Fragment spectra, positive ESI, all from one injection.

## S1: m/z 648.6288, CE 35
{(82.0650, 3) (252.2686, 8) [C17H34N+] (264.2685, 100) [C18H34N+] (282.2791, 13) [C18H36NO+] (612.6080, 6) [C42H78NO+ (2 H2O lost)] (630.6182, 23) [C42H80NO2+ (H2O lost)]}
Annotation?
Fragments are those of a ceramide. Mass fits Cer 18:1;O2/24:1, C42H81NO3, as [M+H]+. tR 590 s.

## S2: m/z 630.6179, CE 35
{(81.0698, 3) (83.0855, 4) (89.0597, 2) (95.0855, 4) (97.1012, 3) (109.1012, 2) (264.2688, 11) [C18H34N+] (265.2722, 14) (266.2844, 100) [C18H36N+] (284.2950, 11) [C18H38NO+] (366.3747, 4) (614.6234, 46)}
Identity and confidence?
Ion formula C42H80NO2+; adduct and structure open. tR 591 s.

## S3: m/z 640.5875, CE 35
{(81.0697, 11) [C6H9+] (83.0856, 8) [C6H11+] (85.1010, 13) [C6H13+] (87.0439, 5) [C4H7O2+] (89.0596, 51) (95.0854, 13) [C7H11+] (97.1010, 12) [C7H13+] (111.1167, 5) [C8H15+] (117.0909, 4) [C6H13O2+] (121.1009, 8) (133.0858, 29) (135.1167, 6) [C10H15+] (177.1122, 9) (186.8745, 4) (198.2128, 4) (221.1377, 5) (234.1087, 3) (265.2526, 8) [C18H33O+] (339.2898, 82) [C21H39O3+] (341.3055, 99) [C21H41O3+] (341.3419, 4) [C22H45O2+] (343.9692, 5) (357.0485, 3) (454.9911, 4) (605.5503, 100) [C39H73O4+ (H2O + NH3 lost)] (623.5103, 17)}
What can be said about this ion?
[M+NH4]+ of DG 18:0_18:1, C39H74O5 (rule-based lipid annotation). tR 591 s.

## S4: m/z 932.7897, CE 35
{(95.0853, 13) [C7H11+] (109.1009, 9) [C8H13+] (119.0852, 5) [C9H11+] (121.1009, 9) (135.1165, 9) [C10H15+] (147.1166, 5) [C11H15+] (149.1322, 5) [C11H17+] (151.1114, 5) [C10H15O+] (161.1323, 4) [C12H17+] (259.2055, 14) [C18H27O+] (265.2526, 5) [C18H33O+] (277.2159, 16) [C18H29O2+] (295.2263, 5) [C18H31O3+] (339.2893, 11) [C21H39O3+] (503.4100, 8) [C32H55O4+] (505.3894, 7) [C31H53O5+] (523.3997, 9) [C31H55O6+] (575.5020, 4) [C37H67O4+] (597.4886, 6) (601.5162, 6) [C39H69O4+] (603.5348, 68) [C39H71O4+] (613.4855, 5) (615.4982, 100) [C39H67O5+] (617.5132, 13) [C39H69O5+] (633.5085, 15) [C39H69O6+] (773.6300, 5) [C48H85O7+ (C9H21NO lost)] (879.7427, 10) [C57H99O6+ (2 H2O + NH3 lost)] (897.7537, 6) [C57H101O7+ (H2O + NH3 lost)]}
Identity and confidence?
Tentative composition C57H106NO8+. tR 592 s.

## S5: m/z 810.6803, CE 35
{(252.2685, 8) [C17H34N+] (264.2685, 100) [C18H34N+] (282.2792, 8) [C18H36NO+] (368.3902, 2) (614.6235, 12) [C42H80NO+ (C6H12O7 lost)] (616.6415, 3) (632.6341, 23) [C42H82NO2+ (C6H10O6 lost)] (794.6865, 22)}
What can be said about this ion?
[M+H]+ of HexCer 42:2;O2, C48H91NO8. tR 592 s.

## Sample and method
Organism: Homo sapiens
Instrument: Obitrap ID-X Tribrid
Material: tibial bone
Decomposition stage: Fresh
Time: 2-10 days (fresh, pre-placement)
Method: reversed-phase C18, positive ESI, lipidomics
Clinical group: deceased body donor
Dataset: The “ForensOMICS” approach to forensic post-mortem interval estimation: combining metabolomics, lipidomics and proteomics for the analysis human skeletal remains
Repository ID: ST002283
